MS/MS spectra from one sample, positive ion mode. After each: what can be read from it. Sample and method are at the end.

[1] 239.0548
178.026(4)
179.034(3)
193.050(2)
195.029(40) (C9H7O5+ (C2H4O lost))
221.044(2)
224.031(90) (C10H8O6+•)
239.055(100) (C11H11O6+ (precursor))
-> C11H11O6+; most likely C11H10O6 as [M+H]+. No structure assigned. Class: Benzopyrans. Confidence 0.99. Collision energy 27.5.

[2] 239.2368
55.055(26) (C4H7+)
57.071(100) (C4H9+)
65.039(2)
67.055(55) (C5H7+)
69.071(26) (C5H9+)
71.086(59) (C5H11+)
79.055(7) (C6H7+)
81.071(60) (C6H9+)
83.086(28) (C6H11+)
85.065(5) (C5H9O+)
85.102(31) (C6H13+)
89.060(2)
91.055(3)
93.070(3)
95.086(80) (C7H11+)
97.102(16) (C7H13+)
99.044(2)
99.081(3)
109.102(31) (C8H13+)
123.117(8) (C9H15+)
137.132(2)
141.070(4)
143.086(2)
155.085(5)
157.102(2)
169.101(4)
171.117(2)
183.118(6)
197.132(5)
210.922(3)
-> Composition C16H31O+; not identified further. Class: Fatty Acyls. Confidence 1.00. Collision energy 27.5.

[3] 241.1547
56.966(1)
58.066(16) (C3H8N+)
70.066(3) (C4H8N+)
70.991(1)
72.081(1)
81.034(1) (C5H5O+)
84.081(9) (C5H10N+)
96.045(1) (C5H6NO+)
98.097(1) (C6H12N+)
114.055(1)
126.055(1)
126.092(1)
128.107(3) (C7H14NO+)
144.102(1) (C7H14NO2+ (C5H7NO lost))
168.102(1) (C9H14NO2+ (C3H7NO lost))
196.097(6) (C10H14NO3+ (C2H7N lost))
213.160(1)
241.155(100) (C12H21N2O3+ (precursor))
-> Composition C12H21N2O3+; not identified further. Class: Carboxylic acids and derivatives. Confidence 1.00. Collision energy 27.5.
Ranked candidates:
  N,N-dimethyl-prolyl-proline, C[N+]1(C)CCCC1C(=O)N1CCCC1C(=O)O as [M]+: 30%
  CN(C)CCC=CC(=O)N1CCCC1C(=O)O as [M+H]+ (in silico): 3%
  something else: 67%

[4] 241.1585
55.055(5) (C4H7+)
67.055(6) (C5H7+)
69.070(4) (C5H9+)
79.055(10) (C6H7+)
81.070(9) (C6H9+)
91.055(5) (C7H7+)
93.037(6)
93.070(6) (C7H9+)
95.086(4) (C7H11+)
97.065(4) (C6H9O+)
105.070(33) (C8H9+)
107.086(4) (C8H11+)
119.049(4) (C8H7O+)
128.062(5)
129.070(11) (C10H9+)
131.086(25) (C10H11+)
142.078(6)
143.086(37) (C11H11+ (C6H10O lost))
145.101(7) (C11H13+ (C6H8O lost))
149.096(4) (C10H13O+ (C7H8 lost))
155.085(30) (C12H11+ (C5H10O lost))
157.101(14) (C12H13+ (C5H8O lost))
159.081(5) (C11H11O+ (C6H10 lost))
165.070(6)
166.078(5)
167.086(5) (C13H11+ (C4H10O lost))
169.101(12) (C13H13+ (C4H8O lost))
171.117(4) (C13H15+ (C4H6O lost))
180.094(5)
181.101(31) (C14H13+ (C3H8O lost))
182.109(8) (C14H14+•)
195.117(34) (C15H15+ (C2H6O lost))
197.133(23) (C15H17+ (C2H4O lost))
208.124(6)
223.148(67) (C17H19+ (H2O lost))
241.159(100) (C17H21O+ (precursor))
-> Composition C17H21O+; not identified further. Confidence 0.99. Collision energy 27.5.

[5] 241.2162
55.055(42) (C4H7+)
56.966(11)
57.071(22) (C4H9+)
67.055(44) (C5H7+)
69.071(69) (C5H9+)
71.050(25) (C4H7O+)
71.086(7) (C5H11+)
75.027(12)
79.055(20) (C6H7+)
81.071(78) (C6H9+)
83.086(41) (C6H11+)
85.066(73) (C5H9O+)
91.055(14) (C7H7+)
93.037(32)
93.070(56) (C7H9+)
95.086(100) (C7H11+)
97.065(10) (C6H9O+)
97.102(34) (C7H13+)
99.081(22) (C6H11O+)
105.071(7) (C8H9+)
107.086(80) (C8H11+)
109.102(89) (C8H13+)
111.081(14) (C7H11O+)
121.101(92) (C9H13+)
123.117(75) (C9H15+)
135.117(56)
137.132(16) (C10H17+)
149.133(62)
163.148(27) (C12H19+ (C3H10O2 lost))
167.143(26) (C11H19O+ (C4H10O lost))
179.180(8) (C13H23+ (C2H6O2 lost))
189.006(8)
205.195(69) (C15H25+ (2 H2O lost))
223.205(52) (C15H27O+ (H2O lost))
226.062(7)
241.216(56) (C15H29O2+ (precursor))
-> C15H29O2+; most likely C15H28O2 as [M+H]+. No structure assigned. Confidence 0.91. Collision energy 27.5.

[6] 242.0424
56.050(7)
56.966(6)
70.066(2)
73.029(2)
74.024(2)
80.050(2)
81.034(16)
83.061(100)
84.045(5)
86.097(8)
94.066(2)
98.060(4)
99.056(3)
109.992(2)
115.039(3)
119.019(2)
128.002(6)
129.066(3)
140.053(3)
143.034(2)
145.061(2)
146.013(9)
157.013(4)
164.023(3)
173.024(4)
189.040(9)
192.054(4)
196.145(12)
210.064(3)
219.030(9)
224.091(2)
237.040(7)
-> Unassigned. Collision energy 27.5.

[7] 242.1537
144.081(7) (C10H10N+ (C6H10O lost))
145.089(5)
160.112(92) (C11H14N+ (C5H6O lost))
242.154(100) (C16H20NO+ (precursor))
-> Composition C16H20NO+; not identified further. Confidence 0.95. Collision energy 27.5.

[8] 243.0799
53.040(2)
56.050(2)
58.996(2)
67.055(2)
79.055(7) (C6H7+)
80.050(2)
81.034(17) (C5H5O+)
82.066(3) (C5H8N+)
83.061(2)
84.045(14) (C4H6NO+)
85.011(2)
86.006(5) (C3H4NS+)
86.097(17) (C5H12N+)
93.058(36) (C6H7N+•)
94.066(69) (C6H8N+)
97.011(3)
98.060(3)
106.065(24) (C7H8N+)
107.073(7)
113.042(3) (C6H9S+)
114.038(3) (C5H8NS+)
116.017(1)
123.026(2)
132.102(5)
140.053(74) (C7H10NS+)
146.045(2)
172.043(9) (C7H10NO2S+ (C3H5NO lost))
186.058(2)
197.074(16) (C9H13N2OS+ (CH2O2 lost))
197.128(7)
243.080(100) (C10H15N2O3S+ (precursor))
-> Best ion formula, uncertain: C10H15N2O3S+. Confidence 0.66. Collision energy 27.5.

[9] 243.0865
56.966(5)
61.029(11) (C2H5O2+)
65.039(11) (C5H5+)
67.055(5) (C5H7+)
79.055(6) (C6H7+)
81.034(14) (C5H5O+)
81.071(6) (C6H9+)
84.045(5)
85.029(7) (C4H5O2+)
86.097(5)
91.055(21) (C7H7+)
95.050(18) (C6H7O+)
107.049(10) (C7H7O+)
109.065(20) (C7H9O+)
119.050(7) (C8H7O+)
123.044(14) (C7H7O2+)
125.024(9) (C6H5O3+)
133.028(13) (C8H5O2+)
135.044(6) (C8H7O2+)
137.060(21) (C8H9O2+)
140.047(100) (C7H8O3+•)
147.044(7) (C9H7O2+ (C2H8O4 lost))
155.070(90) (C8H11O3+ (C3H4O3 lost))
165.055(19) (C9H9O3+ (C2H6O3 lost))
173.081(11) (C8H13O4+ (C3H2O2 lost))
179.070(11) (C10H11O3+ (CH2O2 + H2O lost))
180.042(19) (C9H8O4+•)
180.066(5)
181.050(76) (C9H9O4+ (C2H6O2 lost))
193.050(29) (C10H9O4+ (CH6O2 lost))
195.065(13) (C10H11O4+ (CH4O2 lost))
197.081(9) (C10H13O4+ (CH2O2 lost))
207.065(30) (C11H11O4+ (2 H2O lost))
225.075(19) (C11H13O5+ (H2O lost))
231.052(9)
243.084(12) (C11H15O6+ (precursor))
-> C11H15O6+; most likely C11H14O6 as [M+H]+. No structure assigned. Class: Organooxygen compounds. Confidence 0.98. Collision energy 27.5.
Ranked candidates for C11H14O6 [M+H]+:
  2,3-dihydroxy-1-(4-hydroxy-3,5-dimethoxyphenyl)propan-1-one, COc1cc(C(=O)C(O)CO)cc(OC)c1O: 48%
  methyl 2-hydroxy-2-(4-hydroxy-3,5-dimethoxyphenyl)acetate, COC(=O)C(O)c1cc(OC)c(O)c(OC)c1: 4%
  something else: 48%

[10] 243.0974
53.039(4)
70.066(14) (C4H8N+)
72.045(5) (C3H6NO+)
74.024(23) (C2H4NO2+)
80.050(23) (C5H6N+)
81.034(100) (C5H5O+)
82.029(3)
84.045(9) (C4H6NO+)
84.081(4) (C5H10N+)
86.097(8) (C5H12N+)
94.066(2)
98.061(36) (C5H8NO+)
99.056(10) (C4H7N2O+)
112.051(5)
118.050(7) (C4H8NO3+)
126.055(15) (C6H8NO2+)
130.050(4)
132.102(3)
134.060(2)
145.061(6) (C5H9N2O3+ (C5H6O2 lost))
146.045(3)
154.050(2)
179.082(7) (C9H11N2O2+ (CH2O2 + H2O lost))
195.077(2)
197.128(3)
225.087(8) (C10H13N2O4+ (H2O lost))
226.071(3)
243.098(14) (C10H15N2O5+ (precursor))
-> C10H15N2O5+; most likely C10H14N2O5 as [M+H]+. No structure assigned. Class: Carboxylic acids and derivatives. Confidence 0.97. Collision energy 27.5.

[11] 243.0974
53.039(2)
55.055(12) (C4H7+)
70.066(3)
72.045(4) (C3H6NO+)
74.024(25) (C2H4NO2+)
81.034(71) (C5H5O+)
84.045(7) (C4H6NO+)
98.061(100) (C5H8NO+)
100.040(4) (C4H6NO2+)
118.050(9) (C4H8NO3+)
130.050(2)
146.045(10) (C5H8NO4+ (C5H7NO lost))
152.071(3)
161.071(13) (C9H9N2O+ (CH6O4 lost))
162.055(5) (C9H8NO2+ (CH7NO3 lost))
179.082(5) (C9H11N2O2+ (CH2O2 + H2O lost))
225.087(4) (C10H13N2O4+ (H2O lost))
226.071(8) (C10H12NO5+ (NH3 lost))
243.098(7) (C10H15N2O5+ (precursor))
-> C10H15N2O5+; most likely C10H14N2O5 as [M+H]+. No structure assigned. Class: Carboxylic acids and derivatives. Confidence 0.98. Collision energy 27.5.

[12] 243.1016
68.998(3)
79.055(8) (C6H7+)
81.034(2)
81.071(3)
91.055(9) (C7H7+)
95.050(6) (C6H7O+)
105.070(9) (C8H9+)
107.049(100) (C7H7O+)
109.065(4) (C7H9O+)
119.049(8) (C8H7O+)
121.029(3)
121.065(22) (C8H9O+)
123.044(8) (C7H7O2+)
133.065(9) (C9H9O+)
134.073(22) (C9H10O+•)
135.044(75) (C8H7O2+)
137.060(5) (C8H9O2+)
141.070(5) (C11H9+)
149.060(10) (C9H9O2+ (C6H6O lost))
153.070(2)
154.077(3)
159.081(3)
161.060(4) (C10H9O2+ (C5H6O lost))
165.070(16) (C13H9+ (C2H6O3 lost))
166.077(2)
181.064(3)
182.072(6)
183.081(9) (C13H11O+ (C2H4O2 lost))
194.072(2)
197.096(3)
210.067(6)
211.075(12) (C14H11O2+ (CH4O lost))
212.082(4)
225.091(3)
228.077(5)
243.102(96) (C15H15O3+ (precursor))
-> C15H15O3+; most likely C15H14O3 as [M+H]+. No structure assigned. Confidence 0.98. Collision energy 27.5.

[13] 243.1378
55.055(7) (C4H7+)
67.055(10) (C5H7+)
79.055(9) (C6H7+)
81.034(15) (C5H5O+)
81.071(17) (C6H9+)
91.055(23) (C7H7+)
93.070(14) (C7H9+)
95.050(8) (C6H7O+)
105.070(22) (C8H9+)
107.049(7) (C7H7O+)
107.086(10) (C8H11+)
117.070(7) (C9H9+)
119.086(12) (C9H11+)
121.065(8) (C8H9O+)
129.070(10) (C10H9+)
131.086(14) (C10H11+)
133.101(10) (C10H13+)
141.070(7) (C11H9+)
142.078(8) (C11H10+•)
143.086(13) (C11H11+)
145.065(9) (C10H9O+ (C6H10O lost))
145.101(14) (C11H13+ (C5H6O2 lost))
155.086(14) (C12H11+ (C4H8O2 lost))
157.101(10) (C12H13+ (C4H6O2 lost))
159.081(11) (C11H11O+ (C5H8O lost))
167.085(7) (C13H11+ (C3H8O2 lost))
169.101(14) (C13H13+ (C3H6O2 lost))
173.096(8) (C12H13O+ (C4H6O lost))
185.096(13) (C13H13O+ (C3H6O lost))
187.075(7) (C12H11O2+ (C4H8 lost))
197.132(12) (C15H17+ (CH2O2 lost))
199.112(7) (C14H15O+ (C2H4O lost))
201.091(7) (C13H13O2+ (C3H6 lost))
215.143(11) (C15H19O+ (CO lost))
225.127(10) (C16H17O+ (H2O lost))
243.138(100) (C16H19O2+ (precursor))
-> Composition C16H19O2+; not identified further. Confidence 0.99. Collision energy 27.5.

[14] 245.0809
82.066(1)
91.055(1)
98.976(1)
105.070(1)
115.054(3) (C9H7+)
116.986(2)
117.070(1)
128.062(17) (C10H8+•)
129.070(2)
131.049(2)
134.997(2)
141.070(2)
143.086(7) (C11H11+)
145.065(3) (C10H9O+)
153.070(2)
155.049(1)
156.057(6) (C11H8O+•)
157.065(2)
171.080(7) (C12H11O+ (C2H2O3 lost))
173.060(5) (C11H9O2+ (C3H4O2 lost))
183.044(2)
184.052(20) (C12H8O2+•)
185.060(3) (C12H9O2+ (C2H4O2 lost))
188.047(1)
199.075(14) (C13H11O2+ (CH2O2 lost))
211.039(1)
212.047(14) (C13H8O3+•)
215.034(8) (C12H7O4+ (C2H6 lost))
227.070(59) (C14H11O3+ (H2O lost))
230.057(3)
245.081(100) (C14H13O4+ (precursor))
-> C14H13O4+; most likely C14H12O4 as [M+H]+. No structure assigned. Confidence 0.96. Collision energy 27.5.
Ranked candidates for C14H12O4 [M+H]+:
  6,6-dimethyl-7,8-dihydrobenzo[e][2]benzofuran-1,3,9-trione, CC1(C)CCC(=O)c2c1ccc1c2C(=O)OC1=O: 6%
  4-(2-hydroxypropan-2-yl)furo[2,3-h]chromen-2-one, CC(C)(O)c1cc(=O)oc2c1ccc1occc12: 6%
  5-hydroxy-4-methoxy-3-methyl-3H-benzo[f][2]benzofuran-1-one, COc1c2c(cc3cccc(O)c13)C(=O)OC2C: 4%
  COc1cccc2c1C(=O)C1=C(COC1C)C2=O: 3%
  something else: 81%

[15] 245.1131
72.045(15) (C3H6NO+)
74.024(69) (C2H4NO2+)
82.066(12) (C5H8N+)
83.050(44) (C5H7O+)
99.056(59) (C4H7N2O+)
100.040(24) (C4H6NO2+)
100.076(22) (C5H10NO+)
118.050(27) (C4H8NO3+)
145.061(10) (C5H9N2O3+)
146.045(100) (C5H8NO4+ (C5H9NO lost))
163.072(46) (C5H11N2O4+ (C5H6O lost))
-> Composition C10H17N2O5+; not identified further. Class: Carboxylic acids and derivatives. Confidence 0.99. Collision energy 27.5.
Ranked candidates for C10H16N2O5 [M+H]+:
  CC1=CCOC1NC(=O)C(O)CC(N)C(=O)O: 19%
  Pinnatanine, C=CC(=CNC(=O)C(O)CC(N)C(=O)O)CO: 11%
  something else: 70%

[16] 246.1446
69.071(57) (C5H9+)
70.029(19) (C3H4NO+)
70.066(5) (C4H8N+)
74.025(12) (C2H4NO2+)
82.029(5) (C4H4NO+)
82.066(12) (C5H8N+)
83.069(7)
84.045(14) (C4H6NO+)
84.081(29) (C5H10N+)
85.040(20) (C3H5N2O+)
85.065(23) (C5H9O+)
86.097(85) (C5H12N+)
87.056(82) (C3H7N2O+)
88.040(7) (C3H6NO2+)
96.081(5) (C6H10N+)
98.024(26) (C4H4NO2+)
100.076(6) (C5H10NO+)
102.092(5) (C5H12NO+)
110.024(81) (C5H4NO2+)
113.108(60) (C6H13N2+)
124.039(15) (C6H6NO2+)
132.102(23) (C6H14NO2+)
138.092(9) (C8H12NO+)
141.102(100) (C7H13N2O+)
143.118(15) (C7H15N2O+)
146.045(5) (C5H8NO4+)
155.118(11) (C8H15N2O+ (C2H5NO3 lost))
166.086(98) (C9H12NO2+ (CH8N2O2 lost))
169.097(7) (C8H13N2O2+ (C2H7NO2 lost))
183.113(15) (C9H15N2O2+ (CH5NO2 lost))
187.108(62) (C8H15N2O3+ (C2H5NO lost))
200.139(25) (C9H18N3O2+ (CH2O2 lost))
211.107(9) (C10H15N2O3+ (H2O + NH3 lost))
212.092(97)
229.118(45) (C10H17N2O4+ (NH3 lost))
230.102(5)
-> C10H20N3O4+; most likely C10H19N3O4 as [M+H]+. No structure assigned. Class: Carboxylic acids and derivatives. Confidence 0.99. Collision energy 27.5.
Ranked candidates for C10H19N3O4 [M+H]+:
  Asparaginyl-Isoleucine, CCC(C)C(NC(=O)C(N)CC(N)=O)C(=O)O: 18%
  Asn-Leu, CC(C)CC(NC(=O)C(N)CC(N)=O)C(=O)O: 4%
  something else: 78%

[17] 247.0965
67.055(3)
70.066(4)
79.055(3)
84.081(6)
85.085(3)
85.089(3)
89.039(5) (C7H5+)
91.055(6) (C7H7+)
107.049(4)
117.034(4)
133.028(3)
135.044(5) (C8H7O2+)
145.028(5) (C9H5O2+)
161.023(3)
163.039(11) (C9H7O3+ (C5H8O lost))
164.042(2)
179.034(4) (C9H7O4+ (C5H8 lost))
187.075(4)
191.034(100) (C10H7O4+ (C4H8 lost))
205.050(41) (C11H9O4+ (C3H6 lost))
211.076(3)
214.062(5)
217.050(7) (C12H9O4+ (C2H6 lost))
218.058(4)
229.086(7) (C14H13O3+ (H2O lost))
247.096(72) (C14H15O4+ (precursor))
-> C14H15O4+; most likely C14H14O4 as [M+H]+. No structure assigned. Class: Coumarins and derivatives. Confidence 0.95. Collision energy 27.5.

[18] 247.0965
67.055(2)
79.055(3)
84.081(4)
89.039(4)
91.055(6) (C7H7+)
95.050(2)
105.070(2)
107.049(3)
117.034(2)
133.028(3)
145.028(3)
159.081(2)
163.039(6) (C9H7O3+ (C5H8O lost))
164.043(3)
179.034(4)
191.034(100) (C10H7O4+ (C4H8 lost))
205.050(42) (C11H9O4+ (C3H6 lost))
217.050(7) (C12H9O4+ (C2H6 lost))
218.057(5)
247.096(68) (C14H15O4+ (precursor))
-> C14H15O4+; most likely C14H14O4 as [M+H]+. No structure assigned. Class: Coumarins and derivatives. Confidence 0.96. Collision energy 27.5.

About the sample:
Species named by the depositors: Hemerocallis fulva
MS platform: Q Exactive
Title: Reference metabolome of Hemerocallis fulva, several tissues, redundant spectra removed
